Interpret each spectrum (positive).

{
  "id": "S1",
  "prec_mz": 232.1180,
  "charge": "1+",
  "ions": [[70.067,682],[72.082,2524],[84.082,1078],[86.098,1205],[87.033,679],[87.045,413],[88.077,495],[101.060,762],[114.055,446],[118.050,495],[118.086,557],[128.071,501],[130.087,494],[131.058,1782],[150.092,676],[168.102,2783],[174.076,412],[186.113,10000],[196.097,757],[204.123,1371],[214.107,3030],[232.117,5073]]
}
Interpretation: The ion is C10H18NO5+. Likely class: Carboxylic acids and derivatives. Observed at 0.3 min.
Peaks:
232.117 = C10H18NO5+ precursor
214.107 = C10H16NO4+ loss of H2O
204.123 = C9H18NO4+ loss of CO
196.097 = C10H14NO3+ loss of 2 H2O
186.113 = C9H16NO3+ loss of CH2O2
174.076 = C7H12NO4+ loss of C3H6O
168.102 = C9H14NO2+ loss of CH2O2 + H2O
150.092 = C9H12NO+ loss of CH6O4
130.087 = C6H12NO2+ loss of C4H6O3
128.071 = C6H10NO2+ loss of C4H8O3
118.086 = C5H12NO2+ loss of C5H6O3
118.050 = C4H8NO3+ loss of C6H10O2
114.055 = C5H8NO2+ loss of C5H10O3
101.060 = C5H9O2+ loss of C5H9NO3

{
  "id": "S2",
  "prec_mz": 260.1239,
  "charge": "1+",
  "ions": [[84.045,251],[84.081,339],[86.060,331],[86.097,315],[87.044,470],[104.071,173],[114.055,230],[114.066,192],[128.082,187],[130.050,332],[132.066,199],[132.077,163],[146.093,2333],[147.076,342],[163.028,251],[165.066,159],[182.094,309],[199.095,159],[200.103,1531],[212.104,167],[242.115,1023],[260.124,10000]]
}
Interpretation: The ion is C10H18N3O5+. Observed at 0.3 min.
Peaks:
260.124 = C10H18N3O5+ precursor
212.104 = C9H14N3O3+ loss of CH4O2
200.103 = C8H14N3O3+ loss of C2H4O2
165.066 = C8H9N2O2+ loss of C2H9NO3
147.076 = C5H11N2O3+ loss of C5H7NO2
146.093 = C5H12N3O2+ loss of C5H6O3
132.077 = C4H10N3O2+ loss of C6H8O3
132.066 = C5H10NO3+ loss of C5H8N2O2
130.050 = C5H8NO3+ loss of C5H10N2O2
128.082 = C5H10N3O+ loss of C5H8O4
114.066 = C4H8N3O+ loss of C6H10O4
114.055 = C5H8NO2+ loss of C5H10N2O3
104.071 = C4H10NO2+ loss of C6H8N2O3
87.044 = C4H7O2+ loss of C6H11N3O3
86.097 = C5H12N+ loss of C5H6N2O5
86.060 = C4H8NO+ loss of C6H10N2O4
84.081 = C5H10N+ loss of C5H8N2O5
84.045 = C4H6NO+ loss of C6H12N2O4

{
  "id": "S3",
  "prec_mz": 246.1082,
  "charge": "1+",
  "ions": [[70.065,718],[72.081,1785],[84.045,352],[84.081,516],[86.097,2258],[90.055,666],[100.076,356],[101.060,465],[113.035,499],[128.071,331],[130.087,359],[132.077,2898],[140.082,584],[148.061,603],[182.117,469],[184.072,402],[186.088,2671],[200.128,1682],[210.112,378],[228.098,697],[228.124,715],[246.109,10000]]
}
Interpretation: C9H16N3O5+; most likely C9H15N3O5 as [M+H]+. No structure assigned. Observed at 0.3 min.
Peaks:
246.109 = C9H16N3O5+ precursor
228.098 = C9H14N3O4+ loss of H2O
186.088 = C7H12N3O3+ loss of C2H4O2
184.072 = C7H10N3O3+ loss of C2H6O2
148.061 = C5H10NO4+ loss of C4H6N2O
140.082 = C6H10N3O+ loss of C3H6O4
132.077 = C4H10N3O2+ loss of C5H6O3
130.087 = C6H12NO2+ loss of C3H4N2O3
128.071 = C6H10NO2+ loss of C3H6N2O3
113.035 = C4H5N2O2+ loss of C5H11NO3
101.060 = C5H9O2+ loss of C4H7N3O3
100.076 = C5H10NO+ loss of C4H6N2O4
90.055 = C3H8NO2+ loss of C6H8N2O3
86.097 = C5H12N+ loss of C4H4N2O5
84.081 = C5H10N+ loss of C4H6N2O5
84.045 = C4H6NO+ loss of C5H10N2O4
72.081 = C4H10N+ loss of C5H6N2O5
70.065 = C4H8N+ loss of C5H8N2O5

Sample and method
Source: Homo sapiens
Instrument: Q Exactive
Preparation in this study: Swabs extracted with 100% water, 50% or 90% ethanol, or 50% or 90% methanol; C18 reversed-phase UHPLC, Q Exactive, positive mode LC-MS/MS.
Method: C18 RP-UHPLC Q Exactive positive
Swab type: S3
Extract: 100% water
Material: feces
Title: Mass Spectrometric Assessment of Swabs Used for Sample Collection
